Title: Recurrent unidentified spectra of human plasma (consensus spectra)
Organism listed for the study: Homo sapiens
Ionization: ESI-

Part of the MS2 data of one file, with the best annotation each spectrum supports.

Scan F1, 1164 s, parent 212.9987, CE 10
strong (>30%): 166.9930 [C3HF6O- loss of CH2O2]
medium (5-30%): 168.9886 212.9980 [C4H3F6O3- precursor]
weak (<5%): 125.8725 169.9132
Interpretation: The ion is C4H3F6O3-.

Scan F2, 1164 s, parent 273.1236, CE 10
strong (>30%): 230.1180 [C14H16NO2- loss of HNCO] 255.1133 [C15H15N2O2- loss of H2O] 273.1237 [C15H17N2O3- precursor]
medium (5-30%): 122.0604 [C7H8NO-] 152.0709 [C8H10NO2-] 231.1211 256.1161
Interpretation: The ion is C15H17N2O3-.

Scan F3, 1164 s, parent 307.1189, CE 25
strong (>30%): 115.0765 [C6H11O2-] 129.0922 [C7H13O2-]
medium (5-30%): 97.0661 [C6H9O-] 102.9570 121.0295 [C7H5O2-] 141.0920 [C8H13O2-] 159.1028 [C8H15O3-]
weak (<5%): 87.0087 [C3H3O3-] 130.0953
Interpretation: Ion C16H19O6-, likely [M-H]- of C16H20O6; structure open.

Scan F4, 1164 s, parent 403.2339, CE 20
strong (>30%): 403.2333 [C20H35O8- precursor]
medium (5-30%): 109.0656 [C7H9O-] 145.0503 [C6H9O4-] 153.0553 [C8H9O3-]
weak (<5%): 139.0761 [C8H11O2-] 171.0659 [C8H11O4-] 183.0660 [C9H11O4-] 189.0764 [C8H13O5-] 201.0764 [C9H13O5-] 385.2231 [C20H33O7- loss of H2O]
Interpretation: Ion C20H35O8-, likely [M-H]- of C20H36O8; structure open. Likely class: Fatty Acyls.

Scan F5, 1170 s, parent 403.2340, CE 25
strong (>30%): 145.0503 [C6H9O4-] 403.2332 [C20H35O8- precursor]
medium (5-30%): 109.0656 [C7H9O-] 139.0761 [C8H11O2-] 153.0553 [C8H9O3-] 171.0658 [C8H11O4-] 183.0658 [C9H11O4-] 201.0764 [C9H13O5-] 385.2229 [C20H33O7- loss of H2O]
weak (<5%): 189.0763 [C8H13O5-]
Interpretation: Ion C20H35O8-, likely [M-H]- of C20H36O8; structure open.

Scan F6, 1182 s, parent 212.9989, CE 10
strong (>30%): 166.9932 [C3HF6O- loss of CH2O2]
medium (5-30%): 125.8727 167.9178 168.9889 169.9136 212.9984 [C4H3F6O3- precursor]
weak (<5%): 123.8774 194.9049
Interpretation: The ion is C4H3F6O3-.

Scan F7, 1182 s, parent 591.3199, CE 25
strong (>30%): 243.1506 [C15H19N2O-] 245.1665 [C15H21N2O-] 257.1663 [C16H21N2O-] 289.1561 [C16H21N2O3-] 291.1721 [C16H23N2O3-] 377.2429 [C21H33N2O4-] 378.2550 [C24H32N3O-] 421.2327 [C22H33N2O6-] 422.2439 [C25H32N3O3-] 547.3277 [C32H43N4O4- loss of CO2]
Interpretation: Ion C33H43N4O6-, likely [M-H]- of C33H44N4O6; structure open.
Possible structures for C33H44N4O6 [M-H]- (probability): 0.16 Urobilinogen, CCC1=C(C)C(Cc2[nH]c(Cc3[nH]c(CC4NC(=O)C(C)=C4CC)c(C)c3CCC(=O)O)c(CCC(=O)O)c2C)NC1=O; 0.84 none of these

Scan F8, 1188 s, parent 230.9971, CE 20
strong (>30%): 151.0397 [C8H7O3- loss of SO3]
medium (5-30%): 152.0431 230.9967 [C8H7O6S- precursor]
Interpretation: Ion C8H7O6S-, likely [M-H]- of C8H8O6S; structure open.

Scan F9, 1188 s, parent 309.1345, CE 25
strong (>30%): 161.1181 [C8H17O3-]
medium (5-30%): 57.0344 [C3H5O-] 87.0450 [C4H7O2-] 143.1075 [C8H15O2-] 159.1024 [C8H15O3-] 162.1214
Interpretation: Ion C16H21O6-, likely [M-H]- of C16H22O6; structure open.

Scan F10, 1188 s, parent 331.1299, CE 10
strong (>30%): 231.1135 [C13H15N2O2-] 269.1292 [C16H17N2O2- loss of CH2O3] 331.1295 [C17H19N2O5- precursor]
medium (5-30%): 190.0870 [C11H12NO2-] 203.0823 [C11H11N2O2-] 232.1170 270.1327 287.1397 [C16H19N2O3- loss of CO2] 313.1189 [C17H17N2O4- loss of H2O]
weak (<5%): 314.1234
Interpretation: Ion C17H19N2O5-, likely [M-H]- of C17H20N2O5; structure open.

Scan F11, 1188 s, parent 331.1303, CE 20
strong (>30%): 190.0872 [C11H12NO2-] 203.0824 [C11H11N2O2-] 231.1137 [C13H15N2O2-] 269.1294 [C16H17N2O2- loss of CH2O3] 313.1191 [C17H17N2O4- loss of H2O]
medium (5-30%): 122.0610 [C7H8NO-] 189.1032 [C11H13N2O-] 254.1059 [C15H14N2O2-•] 287.1400 [C16H19N2O3- loss of CO2] 331.1297 [C17H19N2O5- precursor]
Interpretation: Ion C17H19N2O5-, likely [M-H]- of C17H20N2O5; structure open.

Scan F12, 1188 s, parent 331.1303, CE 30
strong (>30%): 122.0610 [C7H8NO-] 148.0767 [C9H10NO-] 160.0641 [C9H8N2O-•] 188.1080 [C12H14NO-] 189.1032 [C11H13N2O-] 190.0872 [C11H12NO2-] 203.0824 [C11H11N2O2-] 231.1137 [C13H15N2O2-] 254.1059 [C15H14N2O2-•] 269.1294 [C16H17N2O2- loss of CH2O3]
Interpretation: Ion C17H19N2O5-, likely [M-H]- of C17H20N2O5; structure open.

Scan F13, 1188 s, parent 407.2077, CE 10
strong (>30%): 407.2070 [C22H31O7- precursor]
medium (5-30%): 227.0921 [C11H15O5-] 389.1964 [C22H29O6- loss of H2O]
weak (<5%): 123.0809 [C8H11O-] 131.0345 [C5H7O4-] 164.0712 209.0815 [C11H13O4-] 221.1178 [C13H17O3-] 263.1283 [C15H19O4-] 371.1858 [C22H27O5- loss of 2 H2O]
Interpretation: The ion is C22H31O7-.

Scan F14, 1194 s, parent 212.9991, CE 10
strong (>30%): 125.8726 166.9931 [C3HF6O- loss of CH2O2]
medium (5-30%): 168.9887 212.9983 [C4H3F6O3- precursor]
weak (<5%): 177.9024
Interpretation: The ion is C4H3F6O3-.

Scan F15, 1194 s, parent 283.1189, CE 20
strong (>30%): 239.1286 [C13H19O4- loss of CO2] 283.1184 [C14H19O6- precursor]
medium (5-30%): 240.1320
Interpretation: Ion C14H19O6-, likely [M-H]- of C14H20O6; structure open.
Possible structures for C14H20O6 [M-H]- (probability): 0.19 Cc1c(CCCC(C)O)oc(CCC(=O)O)c1C(=O)O; 0.05 CC1OC1C1(C(=O)O)CCCCC1(C(=O)O)C1OC1C; 0.76 none of these

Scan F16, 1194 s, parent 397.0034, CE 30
strong (>30%): 187.0068 [C7H7O4S-]
medium (5-30%): 188.0103
weak (<5%): 107.0501 [C7H7O-]
Interpretation: The ion is C14H14NaO8S2-. This ion alone may not settle the call.

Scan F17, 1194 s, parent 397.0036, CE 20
strong (>30%): 187.0068 [C7H7O4S-]
medium (5-30%): 188.0103
Interpretation: The ion is C14H14NaO8S2-. This ion alone may not settle the call.

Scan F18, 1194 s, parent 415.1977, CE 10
strong (>30%): 187.0607 [C8H11O5-] 415.1971 [C20H31O9- precursor]
medium (5-30%): 255.1234 [C13H19O5-] 299.1132 [C14H19O7-]
weak (<5%): 187.0066 243.0869 [C11H15O6-] 245.1390 [C12H21O5-] 301.1649 [C15H25O6-] 369.2283 371.2074 [C19H31O7- loss of CO2]
Interpretation: Formula only (level 4): ion C20H31O9-; adduct uncertain.

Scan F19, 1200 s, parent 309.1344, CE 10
strong (>30%): 161.1181 [C8H17O3-] 309.1340 [C16H21O6- precursor]
medium (5-30%): 162.1214
Interpretation: Ion C16H21O6-, likely [M-H]- of C16H22O6; structure open.

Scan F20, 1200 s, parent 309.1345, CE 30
strong (>30%): 57.0343 [C3H5O-] 161.1180 [C8H17O3-]
medium (5-30%): 85.0656 [C5H9O-] 113.0967 [C7H13O-] 115.0760 [C6H11O2-] 121.0291 [C7H5O2-] 129.0915 [C7H13O2-] 143.1073 [C8H15O2-] 159.1024 [C8H15O3-] 162.1212
Interpretation: Ion C16H21O6-, likely [M-H]- of C16H22O6; structure open. Likely class: Benzene and substituted derivatives.

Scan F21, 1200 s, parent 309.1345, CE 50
strong (>30%): 57.0344 [C3H5O-] 85.0657 [C5H9O-]
medium (5-30%): 71.0500 [C4H7O-] 83.0496 [C5H7O-] 87.0446 [C4H7O2-] 99.0809 [C6H11O-] 113.0968 [C7H13O-] 115.0760 [C6H11O2-] 121.0293 [C7H5O2-] 129.0915 [C7H13O2-]
Interpretation: Ion C16H21O6-, likely [M-H]- of C16H22O6; structure open.
Possible structures for C16H22O6 [M-H]- (probability): 0.30 2-[5-hydroxy-2-(1-hydroxyethyl)hexoxy]carbonylbenzoic acid, CC(O)CCC(COC(=O)c1ccccc1C(=O)O)C(C)O; 0.04 CCC(COC(=O)c1ccccc1C(=O)O)C(O)CC(C)O (in silico); 0.03 2-(2-ethyl-4,6-dihydroxyhexoxy)carbonylbenzoic acid, CCC(COC(=O)c1ccccc1C(=O)O)CC(O)CCO; 0.63 none of these

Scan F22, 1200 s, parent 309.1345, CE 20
strong (>30%): 161.1181 [C8H17O3-]
medium (5-30%): 162.1214
Interpretation: Ion C16H21O6-, likely [M-H]- of C16H22O6; structure open.

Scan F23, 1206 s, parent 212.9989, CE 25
strong (>30%): 68.9957 [CF3-] 166.9934 [C3HF6O- loss of CH2O2]
medium (5-30%): 132.0452 133.0293 151.1124 168.9889 169.1231
weak (<5%): 79.9570
Interpretation: The ion is C4H3F6O3-.

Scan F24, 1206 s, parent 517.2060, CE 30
strong (>30%): 517.2049 [C25H34NaO10- precursor]
medium (5-30%): 113.0244 [C5H5O3-] 187.0070
weak (<5%): 75.0087 [C2H3O3-] 85.0294 [C4H5O2-] 95.0135 [C5H3O2-] 170.9606 175.0242 [C6H7O6-] 341.1024 391.0642 [C16H16NaO10-]
Interpretation: The ion is C25H34NaO10-. This ion alone may not settle the call.

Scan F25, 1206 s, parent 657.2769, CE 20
strong (>30%): 477.2131 [C25H33O9-] 657.2758 [C31H45O15- precursor]
medium (5-30%): 433.2233 [C24H33O7-] 478.2163
weak (<5%): 175.0252 [C6H7O6-] 434.2272
Interpretation: Ion C31H45O15-, likely [M-H]- of C31H46O15; structure open.

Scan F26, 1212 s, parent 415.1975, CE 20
strong (>30%): 131.0347 [C5H7O4-] 143.0710 [C7H11O3-] 187.0609 [C8H11O5-] 199.0971 [C10H15O4-] 227.1286 [C12H19O4-] 243.0873 [C11H15O6-] 301.1654 [C15H25O6-]
medium (5-30%): 169.0502 [C8H9O4-] 299.1135 [C14H19O7-] 415.1968 [C20H31O9- precursor]
Interpretation: Ion C20H31O9-, likely [M-H]- of C20H32O9; structure open.

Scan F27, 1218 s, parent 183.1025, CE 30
strong (>30%): 137.0969 [C9H13O- loss of CH2O2] 183.1023 [C10H15O3- precursor]
medium (5-30%): 119.0863 [C9H11- loss of CH2O2 + H2O] 138.1001 165.0916 [C10H13O2- loss of H2O]
Interpretation: The ion is C10H15O3-. Possibly formed in the source.

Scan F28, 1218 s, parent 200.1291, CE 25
strong (>30%): 158.1184 [C8H16NO2- loss of C2H2O]
medium (5-30%): 159.1217 200.1288 [C10H18NO3- precursor]
Interpretation: Ion C10H18NO3-, likely [M-H]- of C10H19NO3; structure open. Likely class: Carboxylic acids and derivatives.
Possible structures for C10H19NO3 [M-H]- (probability): 0.43 N-Acetylaminooctanoic acid, CCCCCCC(NC(C)=O)C(=O)O; 0.05 2-acetamido-6-methylheptanoic acid, CC(=O)NC(CCCC(C)C)C(=O)O; 0.04 2-acetamido-5,5-dimethylhexanoic acid, CC(=O)NC(CCC(C)(C)C)C(=O)O; 0.48 none of these

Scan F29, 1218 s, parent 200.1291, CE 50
strong (>30%): 158.1184 [C8H16NO2- loss of C2H2O]
medium (5-30%): 58.0295 [C2H4NO-] 159.1216
weak (<5%): 96.9599 110.0972 [C7H12N- loss of C3H6O3]
Interpretation: Ion C10H18NO3-, likely [M-H]- of C10H19NO3; structure open. Likely class: Carboxylic acids and derivatives.
Possible structures for C10H19NO3 [M-H]- (probability): 0.39 N-Acetylaminooctanoic acid, CCCCCCC(NC(C)=O)C(=O)O; 0.04 2-acetamido-6-methylheptanoic acid, CC(=O)NC(CCCC(C)C)C(=O)O; 0.57 none of these

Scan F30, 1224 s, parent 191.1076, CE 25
strong (>30%): 73.0293 [C3H5O2-]
medium (5-30%): 191.1076 [C12H15O2- precursor]
Interpretation: Ion C12H15O2-, likely [M-H]- of C12H16O2; structure open.

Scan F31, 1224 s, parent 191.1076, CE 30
strong (>30%): 73.0294 [C3H5O2-]
weak (<5%): 55.0187 [C3H3O-]
Interpretation: Ion C12H15O2-, likely [M-H]- of C12H16O2; structure open.

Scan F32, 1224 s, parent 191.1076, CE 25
strong (>30%): 73.0293 [C3H5O2-]
medium (5-30%): 102.9486 191.1075 [C12H15O2- precursor]
Interpretation: Ion C12H15O2-, likely [M-H]- of C12H16O2; structure open.

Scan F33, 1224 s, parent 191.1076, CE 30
strong (>30%): 73.0294 [C3H5O2-]
medium (5-30%): 102.9486
weak (<5%): 55.0187 [C3H3O-]
Interpretation: Ion C12H15O2-, likely [M-H]- of C12H16O2; structure open.

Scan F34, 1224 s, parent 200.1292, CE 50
strong (>30%): 158.1186 [C8H16NO2- loss of C2H2O]
medium (5-30%): 58.0297 [C2H4NO-] 110.0972 [C7H12N- loss of C3H6O3] 159.1217 184.0879
Interpretation: Ion C10H18NO3-, likely [M-H]- of C10H19NO3; structure open.
Possible structures for C10H19NO3 [M-H]- (probability): 0.39 N-Acetylaminooctanoic acid, CCCCCCC(NC(C)=O)C(=O)O; 0.04 2-acetamido-6-methylheptanoic acid, CC(=O)NC(CCCC(C)C)C(=O)O; 0.57 none of these

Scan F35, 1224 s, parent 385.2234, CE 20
strong (>30%): 201.0768 [C9H13O5-] 385.2231 [C20H33O7- precursor]
medium (5-30%): 145.0507 [C6H9O4-]
weak (<5%): 83.0503 [C5H7O-] 109.0659 [C7H9O-] 115.0400 [C5H7O3-] 153.0557 [C8H9O3-] 165.1284 [C11H17O-] 202.0800 367.2127 [C20H31O6- loss of H2O]
Interpretation: Tentative composition C20H33O7-.
Possible structures for C20H34O7 [M-H]- (probability): 0.17 CCCCCC(O)C=CC1C(O)CC(=O)C1CC(O)C(O)CCCC(=O)O; 0.83 none of these

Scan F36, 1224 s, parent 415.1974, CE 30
strong (>30%): 83.0500 [C5H7O-] 127.0397 [C6H7O3-] 131.0346 [C5H7O4-] 189.1128 [C9H17O4-] 241.1078 [C12H17O5-] 255.1235 [C13H19O5-]
medium (5-30%): 59.0136 [C2H3O2-] 72.9929 [C2HO3-] 371.2067 [C19H31O7- loss of CO2] 415.1973 [C20H31O9- precursor]
Interpretation: Ion C20H31O9-, likely [M-H]- of C20H32O9; structure open.

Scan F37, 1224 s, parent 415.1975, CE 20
strong (>30%): 83.0500 [C5H7O-] 131.0347 [C5H7O4-] 255.1236 [C13H19O5-] 301.1654 [C15H25O6-] 415.1971 [C20H31O9- precursor]
medium (5-30%): 127.0398 [C6H7O3-] 189.1130 [C9H17O4-] 243.0871 [C11H15O6-] 371.2072 [C19H31O7- loss of CO2] 397.1864 [C20H29O8- loss of H2O]
Interpretation: Ion C20H31O9-, likely [M-H]- of C20H32O9; structure open.

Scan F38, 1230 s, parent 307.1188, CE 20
strong (>30%): 121.0296 [C7H5O2-] 129.0921 [C7H13O2-] 165.0193 [C8H5O4-]
medium (5-30%): 83.0501 [C5H7O-] 87.0086 [C3H3O3-] 102.9566 159.1025 [C8H15O3-]
weak (<5%): 130.0951 141.0916 [C8H13O2-] 239.1187
Interpretation: Ion C16H19O6-, likely [M-H]- of C16H20O6; structure open.
